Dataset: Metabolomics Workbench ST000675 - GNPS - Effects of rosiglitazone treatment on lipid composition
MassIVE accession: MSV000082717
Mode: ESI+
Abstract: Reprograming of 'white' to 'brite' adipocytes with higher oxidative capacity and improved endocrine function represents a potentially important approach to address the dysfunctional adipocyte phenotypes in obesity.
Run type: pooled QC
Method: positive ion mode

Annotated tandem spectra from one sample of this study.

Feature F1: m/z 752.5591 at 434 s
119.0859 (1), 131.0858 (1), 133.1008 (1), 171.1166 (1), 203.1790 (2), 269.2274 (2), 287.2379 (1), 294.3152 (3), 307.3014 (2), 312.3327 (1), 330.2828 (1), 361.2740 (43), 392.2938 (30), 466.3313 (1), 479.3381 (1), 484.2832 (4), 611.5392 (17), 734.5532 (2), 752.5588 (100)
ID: [M+H]+ of PE O-38:5, C43H78NO7P.

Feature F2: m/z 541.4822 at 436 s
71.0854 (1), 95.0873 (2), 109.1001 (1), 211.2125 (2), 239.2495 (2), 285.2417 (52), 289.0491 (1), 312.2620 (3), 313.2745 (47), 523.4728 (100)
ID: C33H65O5+; most likely C33H64O5 as [M+H]+. No structure assigned.

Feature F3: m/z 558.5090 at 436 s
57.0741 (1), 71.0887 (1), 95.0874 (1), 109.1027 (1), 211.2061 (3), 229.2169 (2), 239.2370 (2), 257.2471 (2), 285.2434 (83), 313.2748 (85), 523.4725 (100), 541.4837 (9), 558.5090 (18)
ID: [M+NH4]+ of DG 14:0_16:0, C33H64O5 (rule-based lipid annotation).

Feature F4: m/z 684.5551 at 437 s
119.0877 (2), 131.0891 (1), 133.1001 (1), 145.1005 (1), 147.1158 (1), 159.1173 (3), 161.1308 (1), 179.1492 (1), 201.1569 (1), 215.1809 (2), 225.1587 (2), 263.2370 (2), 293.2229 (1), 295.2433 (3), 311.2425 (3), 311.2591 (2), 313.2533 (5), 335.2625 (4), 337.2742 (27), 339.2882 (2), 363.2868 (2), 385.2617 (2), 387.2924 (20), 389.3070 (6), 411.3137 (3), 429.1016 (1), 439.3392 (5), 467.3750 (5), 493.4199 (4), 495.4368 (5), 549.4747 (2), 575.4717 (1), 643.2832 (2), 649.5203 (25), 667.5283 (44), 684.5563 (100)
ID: Fragments are those of a diacylglycerol. Mass fits DG 18:2_22:5, C43H70O5, as [M+NH4]+.

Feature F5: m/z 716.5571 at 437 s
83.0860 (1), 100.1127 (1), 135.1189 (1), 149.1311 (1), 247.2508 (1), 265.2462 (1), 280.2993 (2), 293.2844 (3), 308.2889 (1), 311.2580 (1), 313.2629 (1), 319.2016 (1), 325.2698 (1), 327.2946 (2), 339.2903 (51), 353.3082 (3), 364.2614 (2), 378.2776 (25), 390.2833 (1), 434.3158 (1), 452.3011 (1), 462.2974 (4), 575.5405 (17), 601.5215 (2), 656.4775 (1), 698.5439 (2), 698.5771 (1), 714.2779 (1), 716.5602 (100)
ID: C40H79NO7P+; most likely C40H78NO7P as [M+H]+. No structure assigned. Class: Glycerophospholipids.

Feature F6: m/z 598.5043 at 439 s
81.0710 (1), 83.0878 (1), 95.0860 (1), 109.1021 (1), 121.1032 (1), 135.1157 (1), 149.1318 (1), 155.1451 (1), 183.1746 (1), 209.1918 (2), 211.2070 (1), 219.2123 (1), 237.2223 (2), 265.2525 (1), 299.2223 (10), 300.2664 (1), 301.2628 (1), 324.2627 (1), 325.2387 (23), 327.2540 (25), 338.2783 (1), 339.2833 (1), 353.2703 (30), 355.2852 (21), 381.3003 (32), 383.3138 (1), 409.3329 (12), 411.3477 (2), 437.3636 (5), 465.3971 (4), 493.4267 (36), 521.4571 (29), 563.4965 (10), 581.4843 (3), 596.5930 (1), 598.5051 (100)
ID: triacylglycerol; TG 32:1; C35H64O6; [M+NH4]+. Sum composition; the individual chains are not resolved.

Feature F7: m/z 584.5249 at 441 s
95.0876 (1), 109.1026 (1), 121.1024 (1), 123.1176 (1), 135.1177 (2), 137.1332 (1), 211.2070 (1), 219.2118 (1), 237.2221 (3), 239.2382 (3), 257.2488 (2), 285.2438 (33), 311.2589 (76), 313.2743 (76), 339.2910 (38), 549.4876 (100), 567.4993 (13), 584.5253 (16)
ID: Fragments are those of a diacylglycerol. Mass fits DG 32:1, C35H66O5, as [M+NH4]+.

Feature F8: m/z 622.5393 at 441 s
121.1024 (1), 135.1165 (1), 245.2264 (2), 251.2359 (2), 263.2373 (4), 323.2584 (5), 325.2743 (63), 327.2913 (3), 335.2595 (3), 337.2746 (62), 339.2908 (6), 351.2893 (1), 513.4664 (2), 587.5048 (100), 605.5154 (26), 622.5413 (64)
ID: Level 3: DG 17:1_18:2 | C38H68O5 | [M+NH4]+. Double-bond positions are not determined.

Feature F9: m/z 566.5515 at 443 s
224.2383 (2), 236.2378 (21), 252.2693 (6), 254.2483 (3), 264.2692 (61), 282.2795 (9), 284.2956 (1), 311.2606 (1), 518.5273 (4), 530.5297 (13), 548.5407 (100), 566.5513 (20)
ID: Cer 36:1;O2, C36H71NO3, [M+H]+; ceramide by its class-specific fragments. Only the total of carbons and double bonds is known.

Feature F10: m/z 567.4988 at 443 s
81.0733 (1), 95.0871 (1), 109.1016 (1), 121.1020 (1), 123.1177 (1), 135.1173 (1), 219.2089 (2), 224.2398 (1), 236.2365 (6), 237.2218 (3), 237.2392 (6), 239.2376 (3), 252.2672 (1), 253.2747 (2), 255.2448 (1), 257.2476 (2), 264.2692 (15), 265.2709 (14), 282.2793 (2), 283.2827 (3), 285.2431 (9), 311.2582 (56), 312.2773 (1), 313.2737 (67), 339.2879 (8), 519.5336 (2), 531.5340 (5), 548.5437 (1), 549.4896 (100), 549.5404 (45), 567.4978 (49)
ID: C35H67O5+; most likely C35H66O5 as [M+H]+. No structure assigned. Class: Glycerolipids.

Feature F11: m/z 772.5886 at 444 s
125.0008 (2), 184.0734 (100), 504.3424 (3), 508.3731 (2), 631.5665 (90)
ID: Composition C43H83NO8P+; not identified further. Class: Glycerophospholipids.

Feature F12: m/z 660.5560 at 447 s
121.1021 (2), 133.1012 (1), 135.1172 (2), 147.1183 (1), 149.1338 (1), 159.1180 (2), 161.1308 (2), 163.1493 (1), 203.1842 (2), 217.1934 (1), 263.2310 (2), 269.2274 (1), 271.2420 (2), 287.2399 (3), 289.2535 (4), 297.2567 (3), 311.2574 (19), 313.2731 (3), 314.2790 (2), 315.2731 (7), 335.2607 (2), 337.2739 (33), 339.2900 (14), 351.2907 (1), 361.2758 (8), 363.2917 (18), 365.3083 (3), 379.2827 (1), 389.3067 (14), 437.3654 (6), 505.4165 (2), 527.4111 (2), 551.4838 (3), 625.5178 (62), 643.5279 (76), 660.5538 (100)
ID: Fragments are those of a diacylglycerol. Mass fits DG 38:5, C41H70O5, as [M+NH4]+.

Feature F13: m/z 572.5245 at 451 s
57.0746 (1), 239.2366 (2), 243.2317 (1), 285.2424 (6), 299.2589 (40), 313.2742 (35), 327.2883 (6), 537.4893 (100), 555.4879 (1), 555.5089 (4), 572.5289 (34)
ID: Level 3: DG 15:0_16:0 | C34H66O5 | [M+NH4]+. Branching and the place of the chain on the backbone are not determined.

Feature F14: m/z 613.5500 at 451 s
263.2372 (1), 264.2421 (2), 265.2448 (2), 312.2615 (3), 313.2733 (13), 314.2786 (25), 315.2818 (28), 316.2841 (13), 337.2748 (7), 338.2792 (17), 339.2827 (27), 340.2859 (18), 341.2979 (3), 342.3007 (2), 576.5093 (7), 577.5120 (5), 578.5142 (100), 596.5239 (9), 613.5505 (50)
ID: Composition C36H73N2O5+; not identified further. Another ion of the same compound would help confirm this.

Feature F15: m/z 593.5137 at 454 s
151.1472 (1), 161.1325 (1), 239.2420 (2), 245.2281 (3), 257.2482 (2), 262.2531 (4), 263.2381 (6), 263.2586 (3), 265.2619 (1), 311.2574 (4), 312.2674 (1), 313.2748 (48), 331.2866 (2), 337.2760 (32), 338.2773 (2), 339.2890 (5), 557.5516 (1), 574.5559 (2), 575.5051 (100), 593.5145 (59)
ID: C37H69O5+; most likely C37H68O5 as [M+H]+. No structure assigned. Class: Glycerolipids.

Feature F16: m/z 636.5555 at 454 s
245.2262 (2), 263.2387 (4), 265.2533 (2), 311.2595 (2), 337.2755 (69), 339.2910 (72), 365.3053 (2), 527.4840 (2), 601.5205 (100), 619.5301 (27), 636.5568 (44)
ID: Lipid: DG 18:1_18:2 (C39H70O5, [M+NH4]+). Double-bond positions are not determined.

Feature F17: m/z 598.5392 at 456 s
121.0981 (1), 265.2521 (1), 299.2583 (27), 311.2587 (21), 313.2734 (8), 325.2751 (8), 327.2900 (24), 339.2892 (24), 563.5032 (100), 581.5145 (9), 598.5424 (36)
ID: Fragments are those of a diacylglycerol. Mass fits DG 33:1, C36H68O5, as [M+NH4]+. Only the total of carbons and double bonds is known.

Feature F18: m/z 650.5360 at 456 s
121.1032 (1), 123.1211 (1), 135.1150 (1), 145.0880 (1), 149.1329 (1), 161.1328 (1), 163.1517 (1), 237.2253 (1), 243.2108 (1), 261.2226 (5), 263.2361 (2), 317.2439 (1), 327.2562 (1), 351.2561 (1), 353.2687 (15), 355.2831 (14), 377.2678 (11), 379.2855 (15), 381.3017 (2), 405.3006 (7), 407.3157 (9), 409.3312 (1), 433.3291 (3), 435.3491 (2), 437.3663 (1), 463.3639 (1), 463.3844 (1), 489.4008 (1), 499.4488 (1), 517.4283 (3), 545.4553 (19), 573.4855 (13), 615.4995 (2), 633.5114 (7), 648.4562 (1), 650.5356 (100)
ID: triacylglycerol; TG 36:3; C39H68O6; [M+NH4]+. Sum composition; the individual chains are not resolved.
